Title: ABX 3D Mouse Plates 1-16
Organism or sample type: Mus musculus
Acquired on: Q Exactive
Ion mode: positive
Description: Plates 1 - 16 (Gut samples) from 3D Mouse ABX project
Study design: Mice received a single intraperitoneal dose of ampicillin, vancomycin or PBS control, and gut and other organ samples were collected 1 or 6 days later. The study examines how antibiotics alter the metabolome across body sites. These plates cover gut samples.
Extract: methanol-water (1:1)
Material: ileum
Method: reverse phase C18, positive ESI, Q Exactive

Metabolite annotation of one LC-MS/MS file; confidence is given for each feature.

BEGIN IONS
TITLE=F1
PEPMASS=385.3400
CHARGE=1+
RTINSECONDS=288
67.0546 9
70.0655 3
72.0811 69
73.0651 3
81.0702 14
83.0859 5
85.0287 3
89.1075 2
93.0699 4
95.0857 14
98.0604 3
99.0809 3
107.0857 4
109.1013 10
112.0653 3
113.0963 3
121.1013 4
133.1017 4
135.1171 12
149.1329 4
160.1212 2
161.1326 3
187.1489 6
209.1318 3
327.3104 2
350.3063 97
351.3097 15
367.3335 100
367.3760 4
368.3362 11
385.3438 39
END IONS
Fragments: 367.3335 C22H43N2O2+, 350.3063 C22H40NO2+. C22H45N2O3+; most likely C22H44N2O3 as [M+H]+. No structure assigned. Confidence 0.97.

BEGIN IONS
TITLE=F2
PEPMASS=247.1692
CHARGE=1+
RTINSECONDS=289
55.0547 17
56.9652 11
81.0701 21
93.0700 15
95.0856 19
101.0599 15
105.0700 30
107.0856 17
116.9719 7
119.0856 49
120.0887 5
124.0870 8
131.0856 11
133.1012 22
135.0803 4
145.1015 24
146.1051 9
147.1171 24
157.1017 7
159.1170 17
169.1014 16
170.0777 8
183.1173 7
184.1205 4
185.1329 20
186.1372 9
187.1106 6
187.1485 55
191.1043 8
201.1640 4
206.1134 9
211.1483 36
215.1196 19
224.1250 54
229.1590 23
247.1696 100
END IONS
The ion is C16H23O2+. Confidence 0.98.

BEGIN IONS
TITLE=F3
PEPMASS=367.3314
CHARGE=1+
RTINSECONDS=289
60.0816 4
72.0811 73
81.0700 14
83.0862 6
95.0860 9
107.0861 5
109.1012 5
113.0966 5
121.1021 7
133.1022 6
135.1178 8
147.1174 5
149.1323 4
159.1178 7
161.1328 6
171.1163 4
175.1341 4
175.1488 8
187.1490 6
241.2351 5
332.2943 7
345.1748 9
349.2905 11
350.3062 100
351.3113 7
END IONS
No annotation.

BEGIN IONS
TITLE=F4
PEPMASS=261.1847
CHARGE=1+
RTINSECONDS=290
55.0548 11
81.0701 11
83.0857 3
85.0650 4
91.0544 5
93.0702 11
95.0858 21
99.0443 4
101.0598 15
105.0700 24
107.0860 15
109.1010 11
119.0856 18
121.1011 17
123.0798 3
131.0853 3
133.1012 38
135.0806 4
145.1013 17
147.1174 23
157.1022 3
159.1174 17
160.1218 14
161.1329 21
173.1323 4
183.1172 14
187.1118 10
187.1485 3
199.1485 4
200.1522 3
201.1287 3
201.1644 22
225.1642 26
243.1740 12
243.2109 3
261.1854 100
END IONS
Main product ions: 225.1642 C17H21+, 201.1644 C15H21+, 147.1174 C11H15+, 133.1012 C10H13+, 105.0700 C8H9+, 95.0858 C7H11+. The ion is C17H25O2+. Confidence 1.00.

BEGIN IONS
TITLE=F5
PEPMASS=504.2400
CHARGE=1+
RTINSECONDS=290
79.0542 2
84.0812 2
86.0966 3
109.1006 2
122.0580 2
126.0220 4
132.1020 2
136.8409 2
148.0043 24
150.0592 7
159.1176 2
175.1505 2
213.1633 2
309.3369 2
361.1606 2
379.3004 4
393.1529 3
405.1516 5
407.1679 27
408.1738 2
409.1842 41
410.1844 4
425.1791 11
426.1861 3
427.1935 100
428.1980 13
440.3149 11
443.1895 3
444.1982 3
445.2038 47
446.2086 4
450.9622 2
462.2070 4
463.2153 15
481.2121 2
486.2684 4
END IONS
Unknown.

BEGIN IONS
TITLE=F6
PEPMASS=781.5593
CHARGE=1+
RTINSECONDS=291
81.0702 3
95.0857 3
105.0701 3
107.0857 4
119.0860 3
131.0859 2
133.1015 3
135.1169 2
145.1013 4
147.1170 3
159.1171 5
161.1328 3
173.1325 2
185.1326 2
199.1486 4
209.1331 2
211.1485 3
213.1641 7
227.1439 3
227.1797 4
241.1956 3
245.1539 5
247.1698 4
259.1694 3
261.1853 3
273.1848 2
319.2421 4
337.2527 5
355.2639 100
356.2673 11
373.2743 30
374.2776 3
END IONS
Assigned ions: 373.2743 C24H37O3+, 355.2639 C24H35O2+, 213.1641 C16H21+. The ion is C48H77O8+. Likely class: Steroids and steroid derivatives. Confidence 1.00.
Possible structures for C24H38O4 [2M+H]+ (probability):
Apocholic acid, CC(CCC(=O)O)C1CCC2=C3CCC4CC(O)CCC4(C)C3CC(O)C21C: 0.30
7alpha,12alpha-Dihydroxy-5beta-chol-3-en-24-oic Acid, CC(CCC(=O)O)C1CCC2C3C(O)CC4C=CCCC4(C)C3CC(O)C12C: 0.04
not listed: 0.66

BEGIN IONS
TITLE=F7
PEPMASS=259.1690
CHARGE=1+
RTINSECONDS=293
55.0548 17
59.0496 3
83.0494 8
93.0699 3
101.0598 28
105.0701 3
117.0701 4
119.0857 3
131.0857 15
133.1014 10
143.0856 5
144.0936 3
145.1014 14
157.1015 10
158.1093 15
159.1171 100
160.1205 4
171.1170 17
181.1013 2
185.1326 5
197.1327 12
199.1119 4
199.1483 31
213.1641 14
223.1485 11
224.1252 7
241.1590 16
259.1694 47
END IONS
The ion is C17H23O2+. Confidence 0.99.

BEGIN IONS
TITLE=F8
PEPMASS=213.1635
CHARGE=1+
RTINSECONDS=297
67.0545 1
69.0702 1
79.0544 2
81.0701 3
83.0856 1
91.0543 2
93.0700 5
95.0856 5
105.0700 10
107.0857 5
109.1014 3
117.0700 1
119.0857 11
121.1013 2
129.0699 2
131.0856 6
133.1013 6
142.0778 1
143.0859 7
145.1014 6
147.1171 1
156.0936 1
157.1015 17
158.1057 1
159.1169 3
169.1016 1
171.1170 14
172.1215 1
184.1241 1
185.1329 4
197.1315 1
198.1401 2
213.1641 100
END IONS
Fragments: 171.1170 C13H15+, 157.1015 C12H13+, 119.0857 C9H11+, 105.0700 C8H9+. The ion is C16H21+. Confidence 1.00.

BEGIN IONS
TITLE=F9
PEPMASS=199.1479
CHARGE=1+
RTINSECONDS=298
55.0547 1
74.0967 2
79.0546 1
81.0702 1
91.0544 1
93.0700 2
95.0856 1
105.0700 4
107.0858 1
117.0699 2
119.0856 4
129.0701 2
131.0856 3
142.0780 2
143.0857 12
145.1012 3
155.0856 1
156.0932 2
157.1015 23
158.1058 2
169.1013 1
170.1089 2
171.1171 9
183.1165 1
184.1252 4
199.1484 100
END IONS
Peaks explained: 157.1015 C12H13+, 143.0857 C11H11+. The ion is C15H19+. Confidence 1.00.

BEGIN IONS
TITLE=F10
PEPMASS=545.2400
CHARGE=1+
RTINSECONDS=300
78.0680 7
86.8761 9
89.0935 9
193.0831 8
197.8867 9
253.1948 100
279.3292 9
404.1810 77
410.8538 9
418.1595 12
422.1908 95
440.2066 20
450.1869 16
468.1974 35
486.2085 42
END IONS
No confident match or formula.

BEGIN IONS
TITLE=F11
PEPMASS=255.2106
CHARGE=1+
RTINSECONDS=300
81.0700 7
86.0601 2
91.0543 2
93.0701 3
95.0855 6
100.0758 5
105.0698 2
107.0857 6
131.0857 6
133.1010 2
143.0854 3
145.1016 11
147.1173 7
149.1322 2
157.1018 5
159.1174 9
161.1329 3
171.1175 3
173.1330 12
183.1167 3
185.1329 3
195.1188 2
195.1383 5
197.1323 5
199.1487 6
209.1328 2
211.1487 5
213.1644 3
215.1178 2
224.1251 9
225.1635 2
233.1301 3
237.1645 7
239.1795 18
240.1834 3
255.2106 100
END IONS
Assigned ions: 239.1795 C18H23+, 173.1330 C13H17+. The ion is C19H27+. Confidence 0.96.
Possible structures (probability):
Androsterone, CC12CCC3C(CCC4CC(O)CCC43C)C1CCC2=O as [M+H-2H2O]+: 0.17
CC12CCCC1C1=CC=C3C=CCCC3(C)C1CC2 as [M+H]+: 0.16
not listed: 0.67

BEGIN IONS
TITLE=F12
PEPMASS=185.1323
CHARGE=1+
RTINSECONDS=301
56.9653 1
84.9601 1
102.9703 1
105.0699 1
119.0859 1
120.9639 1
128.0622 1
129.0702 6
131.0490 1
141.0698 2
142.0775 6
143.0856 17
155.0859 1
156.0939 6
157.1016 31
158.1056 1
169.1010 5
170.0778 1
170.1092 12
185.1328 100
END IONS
Fragments: 157.1016 C12H13+, 143.0856 C11H11+. The ion is C14H17+. Confidence 1.00.

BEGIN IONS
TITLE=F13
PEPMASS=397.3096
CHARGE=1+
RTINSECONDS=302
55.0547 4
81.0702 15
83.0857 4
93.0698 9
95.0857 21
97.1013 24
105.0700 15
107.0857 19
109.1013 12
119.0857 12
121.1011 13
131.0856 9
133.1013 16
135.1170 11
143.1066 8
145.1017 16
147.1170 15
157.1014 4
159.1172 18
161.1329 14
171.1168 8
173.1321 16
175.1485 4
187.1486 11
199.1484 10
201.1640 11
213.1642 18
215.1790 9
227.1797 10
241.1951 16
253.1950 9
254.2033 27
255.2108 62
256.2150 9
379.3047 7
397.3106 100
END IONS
Peaks explained: 255.2108 C19H27+, 97.1013 C7H13+. The ion is C27H41O2+. Likely class: Steroids and steroid derivatives. Confidence 1.00.

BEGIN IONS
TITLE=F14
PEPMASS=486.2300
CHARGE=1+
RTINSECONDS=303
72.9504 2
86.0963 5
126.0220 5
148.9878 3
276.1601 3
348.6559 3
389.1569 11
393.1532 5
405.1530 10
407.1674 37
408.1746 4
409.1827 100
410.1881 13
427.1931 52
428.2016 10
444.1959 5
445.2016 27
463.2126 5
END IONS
Not annotated.

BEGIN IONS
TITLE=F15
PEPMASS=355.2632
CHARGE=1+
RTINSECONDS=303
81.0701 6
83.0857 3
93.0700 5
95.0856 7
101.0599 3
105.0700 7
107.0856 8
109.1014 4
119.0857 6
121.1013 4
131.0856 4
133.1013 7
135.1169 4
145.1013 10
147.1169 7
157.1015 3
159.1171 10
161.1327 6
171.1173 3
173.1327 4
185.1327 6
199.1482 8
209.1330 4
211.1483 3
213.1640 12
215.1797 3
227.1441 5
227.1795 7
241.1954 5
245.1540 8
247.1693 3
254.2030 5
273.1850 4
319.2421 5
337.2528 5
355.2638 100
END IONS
Assigned ions: 213.1640 C16H21+, 159.1171 C12H15+, 145.1013 C11H13+. The ion is C24H35O2+. Likely class: Steroids and steroid derivatives. Confidence 1.00.

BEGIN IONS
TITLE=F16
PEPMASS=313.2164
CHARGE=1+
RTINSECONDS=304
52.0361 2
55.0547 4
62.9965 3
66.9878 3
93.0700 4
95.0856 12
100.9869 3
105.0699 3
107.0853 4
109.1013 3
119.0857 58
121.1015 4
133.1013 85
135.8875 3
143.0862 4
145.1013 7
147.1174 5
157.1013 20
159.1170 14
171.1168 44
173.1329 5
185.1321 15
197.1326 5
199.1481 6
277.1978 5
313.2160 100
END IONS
Assigned ions: 171.1168 C13H15+, 157.1013 C12H13+, 133.1013 C10H13+, 119.0857 C9H11+. The ion is C21H29O2+. Confidence 0.95.

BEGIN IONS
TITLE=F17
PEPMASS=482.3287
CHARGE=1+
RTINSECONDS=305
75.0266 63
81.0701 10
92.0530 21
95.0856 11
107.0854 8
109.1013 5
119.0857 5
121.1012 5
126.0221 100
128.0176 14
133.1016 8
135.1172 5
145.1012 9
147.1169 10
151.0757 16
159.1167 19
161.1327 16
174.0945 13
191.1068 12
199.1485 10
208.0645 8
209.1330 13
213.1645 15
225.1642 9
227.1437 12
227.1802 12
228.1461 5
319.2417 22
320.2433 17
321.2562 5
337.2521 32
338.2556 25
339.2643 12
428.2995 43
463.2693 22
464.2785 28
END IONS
Main product ions: 428.2995 C27H42NOS+, 337.2521 C24H33O+, 126.0221 C2H8NO3S+, 75.0266 C3H7S+. C27H48NO4S+; most likely C27H47NO4S as [M+H]+. No structure assigned. Likely class: Steroids and steroid derivatives. Confidence 0.95.
Possible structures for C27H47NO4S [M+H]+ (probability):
CSCCNC(=O)CCC(C)C1CCC2C3C(O)CC4CC(O)CCC4(C)C3CC(O)C12C: 0.47
CSCCNC(=O)CCC(C)C1CCC2C3C(O)C(O)C4CC(O)CCC4(C)C3CCC12C: 0.17
not listed: 0.36

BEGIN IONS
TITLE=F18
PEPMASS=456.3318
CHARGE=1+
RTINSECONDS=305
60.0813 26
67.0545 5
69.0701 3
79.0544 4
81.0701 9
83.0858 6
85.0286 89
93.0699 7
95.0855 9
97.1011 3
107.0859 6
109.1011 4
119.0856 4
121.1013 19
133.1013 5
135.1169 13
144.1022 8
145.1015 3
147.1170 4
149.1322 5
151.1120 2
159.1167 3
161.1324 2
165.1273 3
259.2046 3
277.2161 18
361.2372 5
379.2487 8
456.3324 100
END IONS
Fragment formulas: 277.2161 C18H29O2+, 135.1169 C10H15+, 121.1013 C9H13+, 95.0855 C7H11+, 85.0286 C4H5O2+, 60.0813 C3H10N+. CAR 18:2;O2, C25H45NO6, [M+H]+; acylcarnitine by its class-specific fragments.
